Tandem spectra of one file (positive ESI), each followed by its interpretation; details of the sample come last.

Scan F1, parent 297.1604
109.0892|2; 118.0658|3 "C8H8N+"; 120.0815|1; 134.0969|70 "C9H12N+"; 135.0999|3;
136.1126|1; 148.1126|2; 149.0841|2; 162.0555|1; 162.0920|3 "C10H12NO+";
164.0710|1; 176.0713|2; 177.0789|5; 178.0867|1; 223.1230|1;
238.1470|1; 239.1549|3 "C16H19N2+ loss of C2H2O2"; 252.1031|1; 253.1701|4; 283.1449|21 "C17H19N2O2+ loss of CH2";
297.1606|100 "C18H21N2O2+ precursor"
-> The ion is C18H21N2O2+. RT 540 s.

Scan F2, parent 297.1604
109.0892|1; 118.0657|3 "C8H8N+"; 120.0816|1; 132.0814|1; 134.0970|74 "C9H12N+";
135.1001|3; 136.1125|2; 148.0761|1; 148.1131|1; 149.0840|3;
162.0556|2; 162.0922|2; 176.0707|2; 177.0790|5; 178.0873|1;
223.1234|1; 238.1461|1; 239.1549|4 "C16H19N2+ loss of C2H2O2"; 253.1707|5 "C17H21N2+ loss of CO2"; 282.1372|1;
283.1450|23 "C17H19N2O2+ loss of CH2"; 297.1606|100 "C18H21N2O2+ precursor"
-> The ion is C18H21N2O2+. RT 542 s.

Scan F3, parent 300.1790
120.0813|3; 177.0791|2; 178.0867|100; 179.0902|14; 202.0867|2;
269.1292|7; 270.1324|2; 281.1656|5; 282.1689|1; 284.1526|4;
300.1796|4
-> No confident match or formula. RT 543 s.

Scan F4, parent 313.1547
88.0224|3; 97.0656|4; 120.0815|3; 121.0894|3; 123.0815|3;
134.0971|6 "C9H12N+"; 149.0840|33 "C9H11NO+•"; 150.0917|3; 164.0711|7 "C9H10NO2+"; 176.0709|4;
177.0789|7; 178.0867|14 "C10H12NO2+"; 192.0662|100 "C10H10NO3+"; 193.0696|7; 196.0433|11;
283.1087|4 "C16H15N2O3+ loss of C2H6"; 295.1455|3; 296.0956|8; 297.1246|8 "C17H17N2O3+ loss of CH4"; 298.1321|53 "C17H18N2O3+•";
299.1354|5; 313.1556|15 "C18H21N2O3+ precursor"
-> Formula only (level 4): C18H20N2O3, [M+H]+. RT 543 s.

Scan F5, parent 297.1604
109.0894|2; 118.0658|3 "C8H8N+"; 134.0969|73 "C9H12N+"; 135.0998|3; 136.1125|1;
148.0760|1; 148.1129|1; 149.0839|2; 162.0554|2; 162.0917|2;
176.0708|1; 177.0788|5; 178.0870|1; 238.1471|1; 239.1544|3;
253.1706|4 "C17H21N2+ loss of CO2"; 282.1369|1; 283.1447|18; 297.1605|100 "C18H21N2O2+ precursor"
-> The ion is C18H21N2O2+. RT 541 s.

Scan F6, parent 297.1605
109.0891|2; 118.0657|3 "C8H8N+"; 120.0812|1; 132.0813|1; 134.0969|76 "C9H12N+";
135.1001|3; 136.1125|2; 148.1123|1; 149.0842|3; 162.0556|1;
162.0918|2; 176.0713|3; 177.0790|5; 178.0867|1; 223.1245|1;
238.1478|1; 239.1548|4; 253.1704|5; 283.1447|24; 297.1605|100 "C18H21N2O2+ precursor"
-> The ion is C18H21N2O2+. RT 542 s.

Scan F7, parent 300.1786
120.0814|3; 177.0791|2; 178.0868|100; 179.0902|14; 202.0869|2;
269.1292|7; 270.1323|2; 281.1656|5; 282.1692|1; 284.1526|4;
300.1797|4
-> No annotation. RT 542 s.

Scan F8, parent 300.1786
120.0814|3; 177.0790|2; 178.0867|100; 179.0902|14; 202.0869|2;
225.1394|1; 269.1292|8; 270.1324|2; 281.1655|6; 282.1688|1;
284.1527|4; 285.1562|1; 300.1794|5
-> No annotation. RT 540 s.

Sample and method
Source given for the study: environmental samples
Method: hydroxyl derivatization
Title: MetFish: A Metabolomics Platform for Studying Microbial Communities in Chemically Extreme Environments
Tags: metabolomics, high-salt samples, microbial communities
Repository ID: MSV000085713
